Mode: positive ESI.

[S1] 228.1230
211.098 [6] 209.079 [12] 204.057 [6] 193.120 [6] 192.058 [6] 191.036 [6] 186.042 [6] 182.999 [6] 179.001 [10] 167.115 [8] 167.074 [24] 150.060 [18] 149.059 [100](C9H9O2+) 105.034 [53](C7H5O+)
Best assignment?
The ion is C11H18NO4+. Estimated probability 0.92. Elutes at 0.8 min.

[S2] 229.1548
229.154 [26](C11H21N2O3+ precursor) 210.147 [9] 182.093 [9] 182.064 [10] 169.073 [9] 150.061 [9] 149.059 [42] 136.119 [7] 125.987 [8] 116.071 [100](C5H10NO2+) 105.033 [30](C7H5O+) 95.977 [6] 86.096 [98](C5H12N+) 84.080 [7](C5H10N+)
Identity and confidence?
Ion C11H21N2O3+, likely [M+H]+ of C11H20N2O3; structure open. Estimated probability 0.93. Elutes at 2.6 min.

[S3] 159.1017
159.102 [8](C8H15O3+ precursor) 142.095 [9] 141.091 [100](C8H13O2+) 123.080 [15](C8H11O+) 99.082 [22] 97.065 [83](C6H9O+) 81.070 [13](C6H9+)
Identity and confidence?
Ion C8H15O3+, likely [M+H]+ of C8H14O3; structure open. Estimated probability 0.98. Elutes at 2.7 min.
Candidates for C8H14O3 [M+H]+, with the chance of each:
- 7-keto-n-caprylic acid, CC(=O)CCCCCC(=O)O, p=10%
- not listed, p=90%

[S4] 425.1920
407.181 [38](C20H27N2O7+) 390.176 [23] 389.171 [100](C20H25N2O6+) 341.150 [60](C19H21N2O4+) 265.141 [20] 264.124 [23] 263.139 [15](C14H19N2O3+) 204.043 [18] 184.075 [17](C12H10NO+) 162.093 [14] 130.064 [13](C9H8N+) 129.071 [15] 120.079 [16] 116.069 [13]
Identity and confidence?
Ion C20H29N2O8+, likely [M+H]+ of C20H28N2O8; structure open. Class: Carboxylic acids and derivatives. Estimated probability 0.93. Elutes at 2.8 min.
Candidates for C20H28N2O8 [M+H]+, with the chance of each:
- O=C(CNC(Cc1ccccc1)C(=O)N1CCCC1C(=O)O)C(O)C(O)C(O)CO (in silico), p=11%
- O=C(O)C1CCCN1C(=O)C(Cc1ccccc1)NCC1(O)OC(CO)C(O)C1O (in silico), p=4%
- not listed, p=85%

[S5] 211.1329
211.135 [29](C12H19O3+ precursor) 169.122 [50](C10H17O2+) 168.071 [13] 153.089 [17] 149.059 [100](C9H9O2+) 149.020 [11] 135.079 [18] 128.024 [14] 127.079 [14] 111.073 [12] 106.038 [12] 105.034 [70](C7H5O+) 99.042 [29] 95.049 [56](C6H7O+)
Which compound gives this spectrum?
The ion is C12H19O3+. Estimated probability 0.98. Elutes at 2.8 min.

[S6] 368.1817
366.142 [7] 237.142 [11] 236.139 [100](C12H18N3O2+) 219.133 [4] 218.129 [49](C12H16N3O+) 149.055 [7] 148.051 [29](C7H6N3O+) 120.056 [5](C6H6N3+)
What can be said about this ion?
Ion C17H26N3O6+, likely [M+H]+ of C17H25N3O6; structure open. Class: Pyrimidine nucleosides. Estimated probability 0.94. Elutes at 2.9 min.
Candidates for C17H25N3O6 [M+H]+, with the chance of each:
- CCCCCC(O)c1cnc2ccn(C3OC(CO)C(O)C3O)c(=O)n12 (in silico), p=15%
- not listed, p=85%

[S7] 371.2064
237.144 [36] 236.139 [20] 219.133 [28] 211.170 [51](C13H23O2+) 193.159 [18](C13H21O+) 191.144 [53](C13H19O+) 173.132 [17](C13H17+) 149.132 [18](C11H17+) 149.053 [23] 137.096 [82](C9H13O+) 135.116 [37](C10H15+) 133.101 [100](C10H13+) 109.100 [38](C8H13+) 95.086 [16](C7H11+)
What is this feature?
The ion is C19H31O7+. Estimated probability 0.97. Elutes at 3.0 min.

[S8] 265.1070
235.097 [18](C13H15O4+) 223.103 [10] 217.085 [36](C13H13O3+) 206.088 [15] 205.086 [92](C12H13O3+) 203.071 [18](C12H11O3+) 190.063 [54](C11H10O3+•) 174.063 [12] 173.060 [100](C11H9O2+) 156.056 [19](C11H8O+•) 147.042 [14] 145.065 [50](C10H9O+) 117.069 [16](C9H9+) 115.055 [20](C9H7+)
Which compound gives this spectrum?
The ion is C14H17O5+. Estimated probability 1.00. Elutes at 3.2 min.
Candidates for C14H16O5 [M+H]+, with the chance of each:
- COC(=O)C=CC=Cc1cc(OC)c(O)c(OC)c1, p=13%
- not listed, p=87%

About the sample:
Organism: Homo sapiens
MS platform: maXis
Treatment: antibiotic use within <1 month
Extract: 90% EtOH
Material: stool
Clinical group: vaginal birth
Data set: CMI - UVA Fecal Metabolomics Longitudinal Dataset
